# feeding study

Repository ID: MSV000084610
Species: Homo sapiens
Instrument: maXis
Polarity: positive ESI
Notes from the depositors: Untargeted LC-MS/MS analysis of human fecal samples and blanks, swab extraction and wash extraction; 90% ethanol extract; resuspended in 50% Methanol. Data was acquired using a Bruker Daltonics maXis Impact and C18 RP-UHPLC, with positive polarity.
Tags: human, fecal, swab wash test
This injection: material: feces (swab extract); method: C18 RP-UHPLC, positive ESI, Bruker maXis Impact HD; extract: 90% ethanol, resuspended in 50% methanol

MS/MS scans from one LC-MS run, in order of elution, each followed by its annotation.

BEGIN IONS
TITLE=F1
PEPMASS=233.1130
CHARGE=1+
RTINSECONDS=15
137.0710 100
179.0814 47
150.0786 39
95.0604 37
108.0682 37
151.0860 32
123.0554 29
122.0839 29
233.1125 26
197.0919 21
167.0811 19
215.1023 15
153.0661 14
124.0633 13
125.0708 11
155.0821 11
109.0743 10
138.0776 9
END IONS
Likely formula C9H16N2O5 ([M+H]+, ion C9H17N2O5+). Confidence 0.94.
Candidates for C9H16N2O5 [M+H]+, with the chance of each: CC(O)c1ncc(C(O)C(O)C(O)CO)[nH]1, p=0.45; other, p=0.55
Assigned peaks: 95.0604: C5H7N2+ loss of C4H10O5; 123.0554: C6H7N2O+ loss of C3H10O4; 125.0708: C6H9N2O+ loss of C3H8O4; 137.0710: C7H9N2O+ loss of C2H8O4; 151.0860: C8H11N2O+ loss of CH6O4; 153.0661: C7H9N2O2+ loss of C2H8O3; 155.0821: C7H11N2O2+ loss of C2H6O3; 167.0811: C8H11N2O2+ loss of CH6O3; 179.0814: C9H11N2O2+ loss of 3 H2O; 197.0919: C9H13N2O3+ loss of 2 H2O; 215.1023: C9H15N2O4+ loss of H2O; 233.1125: precursor

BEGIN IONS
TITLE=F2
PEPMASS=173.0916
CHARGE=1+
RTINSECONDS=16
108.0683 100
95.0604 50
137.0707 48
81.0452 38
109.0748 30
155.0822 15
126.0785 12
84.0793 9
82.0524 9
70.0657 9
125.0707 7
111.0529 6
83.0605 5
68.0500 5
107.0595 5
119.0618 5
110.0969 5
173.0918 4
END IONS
Ion formula probably C7H13N2O3+. Confidence 0.65.
Assigned peaks: 68.0500: C4H6N+ loss of C3H7NO3; 70.0657: C4H8N+ loss of C3H5NO3; 81.0452: C4H5N2+ loss of C3H8O3; 83.0605: C4H7N2+ loss of C3H6O3; 84.0793: C5H10N+ loss of C2H3NO3; 95.0604: C5H7N2+ loss of C2H6O3; 107.0595: C6H7N2+ loss of CH6O3; 109.0748: C6H9N2+ loss of CH2O2 + H2O; 119.0618: C7H7N2+ loss of 3 H2O; 125.0707: C6H9N2O+ loss of CH4O2; 137.0707: C7H9N2O+ loss of 2 H2O; 155.0822: C7H11N2O2+ loss of H2O; 173.0918: precursor

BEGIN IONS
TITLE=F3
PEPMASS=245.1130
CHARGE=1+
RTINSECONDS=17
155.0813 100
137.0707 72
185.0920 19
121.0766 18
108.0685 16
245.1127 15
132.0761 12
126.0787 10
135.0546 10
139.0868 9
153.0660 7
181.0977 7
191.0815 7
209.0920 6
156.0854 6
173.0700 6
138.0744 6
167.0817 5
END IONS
Likely formula C10H16N2O5 ([M+H]+, ion C10H17N2O5+). Confidence 0.95.
Assigned peaks: 121.0766: C7H9N2+ loss of C3H8O5; 135.0546: C7H7N2O+ loss of C3H10O4; 137.0707: C7H9N2O+ loss of C3H8O4; 139.0868: C7H11N2O+ loss of C3H6O4; 153.0660: C7H9N2O2+ loss of C3H8O3; 155.0813: C7H11N2O2+ loss of C3H6O3; 167.0817: C8H11N2O2+ loss of C2H6O3; 173.0700: C10H9N2O+ loss of H8O4; 181.0977: C9H13N2O2+ loss of CH2O2 + H2O; 185.0920: C8H13N2O3+ loss of C2H4O2; 191.0815: C10H11N2O2+ loss of 3 H2O; 209.0920: C10H13N2O3+ loss of 2 H2O; 245.1127: precursor
